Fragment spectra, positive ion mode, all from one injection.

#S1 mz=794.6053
Peak: 104.0111 / 11
Peak: 184.0721 / 100 C5H15NO4P+
Peak: 216.9209 / 39
Peak: 270.9857 / 12
Peak: 274.0113 / 12 C9H9NO7P+
Peak: 339.2878 / 13 C21H39O3+
Peak: 342.7564 / 17
Peak: 388.8453 / 13
Peak: 389.1864 / 11 C22H30O4P+
Peak: 664.4630 / 19
Peak: 665.5395 / 11
Peak: 734.3533 / 11
Peak: 736.5184 / 11
Peak: 794.6067 / 31 C46H85NO7P+ precursor
-> [M+H]+ of PC O-38:5, C46H84NO7P (rule-based lipid annotation). Only the total of carbons and double bonds is known. Retention time: 202 s.

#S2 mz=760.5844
Peak: 124.9992 / 14 C2H6O4P+
Peak: 184.0726 / 100 C5H15NO4P+
Peak: 185.0726 / 25
Peak: 216.9222 / 15
Peak: 223.0392 / 14
Peak: 226.9499 / 27
Peak: 255.0030 / 14
Peak: 298.9712 / 13
Peak: 317.2148 / 16 C23H27N+•
Peak: 337.0976 / 15
Peak: 340.2977 / 19
Peak: 439.1565 / 14
Peak: 591.1865 / 13
Peak: 760.5876 / 23 C42H83NO8P+ precursor
-> Fragments are those of a phosphatidylcholine. Mass fits PC 34:1, C42H82NO8P, as [M+H]+. Retention time: 222 s.

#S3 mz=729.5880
Peak: 93.0709 / 9 C7H9+
Peak: 104.1103 / 10
Peak: 184.0728 / 100 C5H15NO4P+
Peak: 185.0725 / 12
Peak: 185.1117 / 8
Peak: 326.0926 / 7
Peak: 339.2921 / 39
Peak: 347.9945 / 7
Peak: 392.2868 / 13
Peak: 449.2948 / 8
Peak: 513.1508 / 8
Peak: 614.4433 / 13
Peak: 615.4624 / 8
Peak: 667.4795 / 8
-> SM 36:2;O2, C41H81N2O6P, [M+H]+; sphingomyelin by its class-specific fragments. Retention time: 112 s.

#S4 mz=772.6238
Peak: 86.1009 / 8
Peak: 87.0943 / 10
Peak: 95.0973 / 8
Peak: 98.9823 / 9
Peak: 138.9572 / 9
Peak: 151.0065 / 8
Peak: 181.0767 / 10
Peak: 184.0726 / 100 C5H15NO4P+
Peak: 195.0040 / 9 C5H8O6P+
Peak: 337.0929 / 8
Peak: 355.1282 / 10
Peak: 481.0342 / 8
Peak: 509.0290 / 8
Peak: 772.6190 / 22 C44H87NO7P+ precursor
-> Lipid: PC O-36:2 (C44H86NO7P, [M+H]+). Only the total of carbons and double bonds is known. Retention time: 89 s.

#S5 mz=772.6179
Peak: 119.1332 / 10
Peak: 133.9830 / 9
Peak: 154.1545 / 9
Peak: 184.0731 / 100 C5H15NO4P+
Peak: 185.0750 / 12
Peak: 207.1065 / 10
Peak: 233.0290 / 8
Peak: 340.1143 / 8
Peak: 366.2198 / 9
Peak: 427.1774 / 8
Peak: 499.3117 / 9
Peak: 601.0441 / 11
Peak: 724.9327 / 9
Peak: 772.6082 / 9
-> [M+H]+ of PC O-36:2, C44H86NO7P (rule-based lipid annotation). Sum composition; the individual chains are not resolved. Retention time: 86 s.

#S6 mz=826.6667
Peak: 184.0727 / 100 C5H15NO4P+
Peak: 185.0722 / 19
Peak: 242.2866 / 7
Peak: 314.1842 / 7
Peak: 325.0196 / 7
Peak: 449.2519 / 8
Peak: 578.5329 / 8
Peak: 654.3382 / 7
Peak: 678.3788 / 8
Peak: 709.5068 / 11
Peak: 768.5782 / 16
Peak: 822.6135 / 7
Peak: 824.6468 / 9
Peak: 826.6713 / 12 C48H93NO7P+ precursor
-> Lipid: PC O-40:3 (C48H92NO7P, [M+H]+). Only the total of carbons and double bonds is known. Retention time: 108 s.

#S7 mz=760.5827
Peak: 107.9646 / 11
Peak: 110.0963 / 10 C7H12N+
Peak: 124.9969 / 10
Peak: 181.8103 / 11
Peak: 183.1665 / 11
Peak: 184.0732 / 100 C5H15NO4P+
Peak: 185.0762 / 20
Peak: 194.0252 / 12
Peak: 260.1202 / 11
Peak: 379.1871 / 12 C17H32O7P+
Peak: 451.1331 / 11
Peak: 494.8352 / 12
Peak: 531.3026 / 12
Peak: 602.2581 / 12
-> Lipid: PC 34:1 (C42H82NO8P, [M+H]+). Only the total of carbons and double bonds is known. Retention time: 87 s.

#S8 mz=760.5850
Peak: 107.9629 / 14
Peak: 111.9399 / 13
Peak: 118.9536 / 16 C2O4P+
Peak: 164.9305 / 13
Peak: 184.0730 / 100 C5H15NO4P+
Peak: 195.9748 / 13
Peak: 216.9367 / 14
Peak: 226.9552 / 19
Peak: 318.1620 / 13
Peak: 337.0940 / 13
Peak: 352.9076 / 16
Peak: 439.0855 / 16
Peak: 464.7903 / 14
Peak: 760.5872 / 14 C42H83NO8P+ precursor
-> phosphatidylcholine; PC 34:1; C42H82NO8P; [M+H]+. Sum composition; the individual chains are not resolved. Retention time: 215 s.

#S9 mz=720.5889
Peak: 104.1062 / 9 C5H14NO+
Peak: 105.8517 / 8
Peak: 113.0721 / 8
Peak: 184.0016 / 8
Peak: 184.0730 / 100 C5H15NO4P+
Peak: 185.0727 / 15
Peak: 259.1339 / 8 C16H19O3+
Peak: 341.2116 / 7
Peak: 364.2559 / 8
Peak: 440.2598 / 9
Peak: 521.1929 / 8
Peak: 550.4872 / 8
Peak: 586.3199 / 8
Peak: 664.0978 / 10
-> Lipid: PC O-32:0 (C40H82NO7P, [M+H]+). Only the total of carbons and double bonds is known. Retention time: 93 s.

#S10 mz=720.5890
Peak: 71.0149 / 6
Peak: 184.0729 / 100 C5H15NO4P+
Peak: 184.1068 / 6
Peak: 185.0758 / 20
Peak: 186.0839 / 7
Peak: 232.9472 / 7
Peak: 241.1619 / 6
Peak: 339.2829 / 6
Peak: 364.2661 / 10
Peak: 540.4664 / 16
Peak: 664.4738 / 10
Peak: 665.4731 / 8
Peak: 666.5212 / 8
Peak: 720.5938 / 10 C40H83NO7P+ precursor
-> Level 3: PC O-32:0 | C40H82NO7P | [M+H]+. Retention time: 146 s.

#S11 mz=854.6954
Peak: 86.0973 / 10 C5H12N+
Peak: 119.8962 / 11
Peak: 176.0643 / 10
Peak: 184.0734 / 100 C5H15NO4P+
Peak: 185.0777 / 19
Peak: 233.0384 / 10
Peak: 449.2359 / 9
Peak: 565.3792 / 10
Peak: 578.9214 / 10
Peak: 615.4540 / 9
Peak: 697.6519 / 11 C47H85O3+ (loss of C3H12NO4P)
Peak: 785.5463 / 9
Peak: 785.6036 / 10
Peak: 794.5961 / 11
-> Lipid: PC O-42:3 (C50H96NO7P, [M+H]+). Retention time: 151 s.

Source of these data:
MS platform: maXis
This injection: run type: blank; method: C18 reversed-phase, positive ESI, maXis qTOF
Dataset: Cross Sectional CF Sputum Samples
Keywords: cystic fibrosis, sputum
